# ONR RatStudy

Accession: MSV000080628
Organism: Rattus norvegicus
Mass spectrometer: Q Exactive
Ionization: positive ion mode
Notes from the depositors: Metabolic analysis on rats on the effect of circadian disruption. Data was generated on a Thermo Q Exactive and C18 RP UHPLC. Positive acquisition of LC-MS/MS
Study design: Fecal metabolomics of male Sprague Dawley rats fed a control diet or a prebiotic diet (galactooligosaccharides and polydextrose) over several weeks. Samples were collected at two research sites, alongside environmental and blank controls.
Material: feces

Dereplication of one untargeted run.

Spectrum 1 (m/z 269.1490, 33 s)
55.0548, 13% <C4H7+>;
56.9652, 3%;
69.0451, 14% <C3H5N2+>;
70.0655, 4% <C4H8N+>;
72.0810, 3% <C4H10N+>;
83.0493, 6% <C5H7O+>;
84.0809, 4% <C5H10N+>;
101.0598, 22% <C5H9O2+>;
110.0712, 3%;
123.0917, 4% <C7H11N2+>;
152.0707, 6% <C8H10NO2+>;
165.1022, 3% <C9H13N2O+>;
168.0656, 25% <C8H10NO3+>;
169.0702, 3%;
169.0973, 22% <C8H13N2O2+>;
203.9719, 5%;
209.0934, 4% <C10H13N2O3+ (loss of C3H8O)>;
223.1448, 2% <C12H19N2O2+ (loss of CH2O2)>;
223.9867, 9%;
224.1491, 4%;
241.9969, 7%;
269.1490, 100% <C13H21N2O4+ (precursor)>
-> Ion formula probably C13H21N2O4+. (p = 0.54)

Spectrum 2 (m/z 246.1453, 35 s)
69.0702, 19% <C5H9+>;
83.0493, 28% <C5H7O+>;
86.0966, 46% <C5H12N+>;
87.0554, 62% <C3H7N2O+>;
100.0757, 31% <C5H10NO+>;
107.0604, 13% <C6H7N2+>;
110.0237, 24% <C5H4NO2+>;
116.0706, 16% <C5H10NO2+>;
132.1019, 28% <C6H14NO2+>;
141.1022, 66% <C7H13N2O+>;
155.1178, 10% <C8H15N2O+ (loss of C2H5NO3)>;
166.0863, 100% <C9H12NO2+ (loss of CH8N2O2)>;
167.0903, 10%;
182.1175, 21%;
183.1121, 14% <C9H15N2O2+ (loss of CH5NO2)>;
187.1077, 65% <C8H15N2O3+ (loss of C2H5NO)>;
200.1401, 27% <C9H18N3O2+ (loss of CH2O2)>;
212.0918, 90%;
213.0952, 11%;
228.1207, 16%;
229.1183, 42% <C10H17N2O4+ (loss of NH3)>;
246.1470, 14% <C10H20N3O4+ (precursor)>
-> C10H20N3O4+; most likely C10H19N3O4 as [M+H]+. No structure assigned. Class: Carboxylic acids and derivatives. (p = 1.00).
Possible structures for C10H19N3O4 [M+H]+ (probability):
Asparaginyl-Isoleucine, CCC(C)C(NC(=O)C(N)CC(N)=O)C(=O)O (0.11)
Asn-Leu, CC(C)CC(NC(=O)C(N)CC(N)=O)C(=O)O (0.05)
none of these (0.84)

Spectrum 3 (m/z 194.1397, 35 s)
58.0656, 3%;
89.0598, 14%;
109.9587, 3%;
133.0858, 4%;
135.0441, 10%;
135.0916, 100% <C8H11N2+ (loss of CH5N3)>;
136.0953, 9%;
194.1399, 22% <C9H16N5+ (precursor)>
-> C9H16N5+; most likely C9H15N5 as [M+H]+. No structure assigned. (p = 0.91)

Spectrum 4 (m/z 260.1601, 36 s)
83.0605, 39% <C4H7N2+>;
84.0445, 39% <C4H6NO+>;
84.0809, 7% <C5H10N+>;
86.0965, 56% <C5H12N+>;
101.0710, 9% <C4H9N2O+>;
129.0658, 10% <C5H9N2O2+>;
130.0500, 6% <C5H8NO3+>;
132.1019, 49% <C6H14NO2+>;
141.0657, 5% <C6H9N2O2+>;
143.1178, 6% <C7H15N2O+>;
196.1445, 15% <C10H18N3O+ (loss of CH2O2 + H2O)>;
197.1284, 59% <C10H17N2O2+ (loss of CH5NO2)>;
198.1316, 5%;
201.0630, 8%;
214.1074, 12% <C10H16NO4+ (loss of CH6N2)>;
225.1244, 5% <C11H17N2O3+ (loss of H2O + NH3)>;
233.0920, 5%;
242.1499, 100% <C11H20N3O3+ (loss of H2O)>;
243.1337, 42% <C11H19N2O4+ (loss of NH3)>;
243.1541, 11%;
244.1373, 7%;
260.1617, 5% <C11H22N3O4+ (precursor)>
-> C11H22N3O4+; most likely C11H21N3O4 as [M+H]+. No structure assigned. Class: Carboxylic acids and derivatives. (p = 0.98).
Possible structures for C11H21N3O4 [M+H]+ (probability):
Gln-Ile, CCC(C)C(NC(=O)C(N)CCC(N)=O)C(=O)O (0.10)
Gln-Leu, CC(C)CC(NC(=O)C(N)CCC(N)=O)C(=O)O (0.06)
none of these (0.84)

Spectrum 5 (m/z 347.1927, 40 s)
60.0448, 78% <C2H6NO+>;
70.0654, 28% <C4H8N+>;
72.0811, 48% <C4H10N+>;
74.0604, 9% <C3H8NO+>;
84.0445, 15% <C4H6NO+>;
84.0810, 20% <C5H10N+>;
86.0965, 46% <C5H12N+>;
105.0659, 100% <C3H9N2O2+>;
113.0709, 21% <C5H9N2O+>;
116.0707, 17% <C5H10NO2+>;
164.0339, 14% <C8H6NO3+>;
169.0493, 8% <C8H9O4+>;
171.1134, 8% <C8H15N2O2+>;
173.1290, 15% <C8H17N2O2+>;
181.0609, 40% <C8H9N2O3+>;
185.1645, 15% <C10H21N2O+>;
186.1237, 18% <C8H16N3O2+>;
188.1036, 7% <C7H14N3O3+>;
199.0717, 7% <C8H11N2O4+>;
203.0809, 23% <C11H11N2O2+>;
216.0981, 85% <C8H14N3O4+>;
284.1368, 15% <C13H20N2O5+•>
-> C14H27N4O6+; most likely C14H26N4O6 as [M+H]+. No structure assigned. Class: Carboxylic acids and derivatives. (p = 0.96).
Possible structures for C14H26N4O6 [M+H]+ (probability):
Ser-Gln-Ile, CCC(C)C(NC(=O)C(CCC(N)=O)NC(=O)C(N)CO)C(=O)O (0.05)
Ser-Gln-Leu, CC(C)CC(NC(=O)C(CCC(N)=O)NC(=O)C(N)CO)C(=O)O (0.05)
none of these (0.90)
